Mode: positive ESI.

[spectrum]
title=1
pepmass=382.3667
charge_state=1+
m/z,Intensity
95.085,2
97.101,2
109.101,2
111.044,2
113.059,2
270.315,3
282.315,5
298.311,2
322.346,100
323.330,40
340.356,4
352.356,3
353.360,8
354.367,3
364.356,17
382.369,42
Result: Ion C24H48NO2+, likely [M+H]+ of C24H47NO2; structure open. Confidence 0.94. Elutes at 2251 s.
Peak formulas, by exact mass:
  382.369 precursor
  364.356 C24H46NO+ loss of H2O
  340.356 C22H46NO+ loss of C2H2O
  323.330 C22H43O+ loss of C2H5NO
  322.346 C22H44N+ loss of C2H4O2
  282.315 C19H40N+ loss of C5H8O2

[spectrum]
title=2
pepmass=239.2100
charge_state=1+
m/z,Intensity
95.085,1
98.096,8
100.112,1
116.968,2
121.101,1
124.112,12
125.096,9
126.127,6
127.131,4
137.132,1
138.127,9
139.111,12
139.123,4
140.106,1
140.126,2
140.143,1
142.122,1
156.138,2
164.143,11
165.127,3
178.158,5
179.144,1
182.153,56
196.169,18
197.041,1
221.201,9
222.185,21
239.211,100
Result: Ion formula C14H27N2O+; adduct and structure open. Confidence 0.95. Elutes at 2235 s.
Peak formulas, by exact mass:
  239.211 precursor
  222.185 C14H24NO+ loss of NH3
  221.201 C14H25N2+ loss of H2O
  196.169 C12H22NO+ loss of C2H5N
  182.153 C11H20NO+ loss of C3H7N
  178.158 C12H20N+ loss of C2H7NO
  165.127 C11H17O+ loss of C3H10N2
  164.143 C11H18N+ loss of C3H9NO
  139.123 C8H15N2+ loss of C6H12O
  139.111 C9H15O+ loss of C5H12N2
  138.127 C9H16N+ loss of C5H11NO
  126.127 C8H16N+ loss of C6H11NO
  125.096 C8H13O+ loss of C6H14N2
  124.112 C8H14N+ loss of C6H13NO
  98.096 C6H12N+ loss of C8H15NO

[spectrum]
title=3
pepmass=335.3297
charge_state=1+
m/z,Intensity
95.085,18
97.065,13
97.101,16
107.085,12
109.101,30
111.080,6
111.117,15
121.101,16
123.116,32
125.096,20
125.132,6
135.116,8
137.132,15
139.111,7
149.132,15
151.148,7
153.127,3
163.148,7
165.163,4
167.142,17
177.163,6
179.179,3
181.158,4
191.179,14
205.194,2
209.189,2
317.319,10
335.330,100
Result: Level 3: related to the [M+H-H2O]+ ion of Lactobacillic acid, CCCCCCC1CC1CCCCCCCCCC(=O)O, with +C4H8 (+56.0626 Da). That gives C23H43O+. The link is tentative. Elutes at 2263 s.
Peak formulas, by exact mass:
  335.330 precursor
  317.319 C23H41+ loss of H2O
  209.189 C14H25O+ loss of C9H18
  205.194 C15H25+ loss of C8H18O
  191.179 C14H23+ loss of C9H20O
  181.158 C12H21O+ loss of C11H22
  179.179 C13H23+ loss of C10H20O
  177.163 C13H21+ loss of C10H22O
  167.142 C11H19O+ loss of C12H24
  165.163 C12H21+ loss of C11H22O
  163.148 C12H19+ loss of C11H24O
  153.127 C10H17O+ loss of C13H26
  151.148 C11H19+ loss of C12H24O
  149.132 C11H17+ loss of C12H26O
  139.111 C9H15O+ loss of C14H28
  137.132 C10H17+ loss of C13H26O
  135.116 C10H15+
  125.132 C9H17+
  125.096 C8H13O+
  123.116 C9H15+
  121.101 C9H13+
  111.117 C8H15+
  111.080 C7H11O+
  109.101 C8H13+
  107.085 C8H11+
  97.101 C7H13+
  97.065 C6H9O+
  95.085 C7H11+

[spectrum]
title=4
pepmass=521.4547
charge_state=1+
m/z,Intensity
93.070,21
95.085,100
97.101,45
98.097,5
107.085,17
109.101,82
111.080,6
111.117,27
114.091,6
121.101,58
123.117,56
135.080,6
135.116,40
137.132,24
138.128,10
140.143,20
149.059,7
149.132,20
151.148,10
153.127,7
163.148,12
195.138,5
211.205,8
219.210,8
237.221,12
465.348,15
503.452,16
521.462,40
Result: Ion C33H61O4+, likely [M+H-H2O]+ of C33H62O5; structure open. Class: Glycerolipids. Confidence 0.93. Elutes at 2253 s.
Peak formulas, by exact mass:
  237.221 C16H29O+
  219.210 C16H27+
  211.205 C14H27O+
  195.138 C12H19O2+
  163.148 C12H19+
  153.127 C10H17O+
  151.148 C11H19+
  149.132 C11H17+
  149.059 C9H9O2+
  137.132 C10H17+
  135.116 C10H15+
  135.080 C9H11O+
  123.117 C9H15+
  121.101 C9H13+
  111.117 C8H15+
  111.080 C7H11O+
  109.101 C8H13+
  107.085 C8H11+
  97.101 C7H13+
  95.085 C7H11+
  93.070 C7H9+

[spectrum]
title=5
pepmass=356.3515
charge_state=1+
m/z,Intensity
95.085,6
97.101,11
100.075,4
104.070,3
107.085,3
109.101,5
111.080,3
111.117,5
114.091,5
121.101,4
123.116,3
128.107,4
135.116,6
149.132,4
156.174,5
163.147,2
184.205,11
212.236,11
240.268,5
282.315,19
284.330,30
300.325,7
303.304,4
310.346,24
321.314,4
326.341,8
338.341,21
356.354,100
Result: Ion C22H46NO2+, likely [M+H]+ of C22H45NO2; structure open. Confidence 0.94. Elutes at 2349 s.
Peak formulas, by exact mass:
  356.354 precursor
  338.341 C22H44NO+ loss of H2O
  326.341 C21H44NO+ loss of CH2O
  321.314 C22H41O+ loss of H2O + NH3
  310.346 C21H44N+ loss of CH2O2
  303.304 C22H39+ loss of 2 H2O + NH3
  300.325 C19H42NO+ loss of C3H4O
  284.330 C19H42N+ loss of C3H4O2
  282.315 C19H40N+ loss of C3H6O2
  240.268 C16H34N+ loss of C6H12O2
  212.236 C14H30N+ loss of C8H16O2
  184.205 C12H26N+ loss of C10H20O2
  163.147 C12H19+ loss of C10H27NO2
  156.174 C10H22N+
  149.132 C11H17+
  135.116 C10H15+
  128.107 C7H14NO+
  123.116 C9H15+
  121.101 C9H13+
  114.091 C6H12NO+
  111.117 C8H15+
  111.080 C7H11O+
  109.101 C8H13+
  107.085 C8H11+
  104.070 C4H10NO2+
  100.075 C5H10NO+
  97.101 C7H13+
  95.085 C7H11+

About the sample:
Species: Homo sapiens
MS platform: LTQ Orbitrap Velos
Treatment: icMERS-CoV infection
Method: lipidomics LC-MS/MS positive mode, HSS T3 column, LTQ Orbitrap Velos
Time: 24 h
Material: primary human airway epithelial cells
Project: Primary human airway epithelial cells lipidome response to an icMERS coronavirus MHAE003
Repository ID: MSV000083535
